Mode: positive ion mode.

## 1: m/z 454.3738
strong (>30%): 283.174 [C12H27O7+ loss of C11H25N] 437.352 [C23H49O7+ loss of NH3] 454.374 [precursor]
medium (5-30%): 89.061 [C4H9O2+] 133.088 149.025 177.114 [C8H17O4+] 437.268
weak (<5%): 101.057 141.089 149.015 175.095 401.308
ID: Composition C23H52NO7+; not identified further. (p = 1.00). Retention time: 1.4 min.

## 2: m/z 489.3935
strong (>30%): 429.372 [C29H49O2+ loss of C2H4O2] 489.394 [precursor]
medium (5-30%): 177.091 [C11H13O2+]
weak (<5%): 131.085 [C10H11+] 137.097 149.095 165.090 191.145 [C13H19O+] 195.037 233.154 237.082 303.231 317.243 331.268 359.288 373.309 383.363 401.348
ID: Composition C31H53O4+; not identified further. (p = 0.98). Retention time: 5.8 min.

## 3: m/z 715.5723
strong (>30%): 184.073 [C5H15NO4P+] 715.569 [precursor]
medium (5-30%): 703.574 704.579
weak (<5%): 125.000 502.511 542.489 542.508 543.486 574.491 666.473 667.488 668.500 697.570 705.583
ID: Lipid: SM 35:2;O2 (C40H79N2O6P, [M+H]+). Retention time: 5.9 min.

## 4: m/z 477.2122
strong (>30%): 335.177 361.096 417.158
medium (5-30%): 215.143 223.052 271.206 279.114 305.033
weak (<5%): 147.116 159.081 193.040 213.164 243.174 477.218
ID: Not annotated. Retention time: 4.8 min.

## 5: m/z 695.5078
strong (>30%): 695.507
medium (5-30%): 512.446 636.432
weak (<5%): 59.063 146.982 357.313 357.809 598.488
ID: C37H73N2NaO6P+; most likely C37H73N2O6P as [M+Na]+. No structure assigned. (p = 0.99). Retention time: 4.6 min.

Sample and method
Sample origin: Homo sapiens
Method: positive mode
Treatment: aromatase inhibitor therapy
Clinical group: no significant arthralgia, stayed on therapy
Time: 3 months
Material: serum
Study: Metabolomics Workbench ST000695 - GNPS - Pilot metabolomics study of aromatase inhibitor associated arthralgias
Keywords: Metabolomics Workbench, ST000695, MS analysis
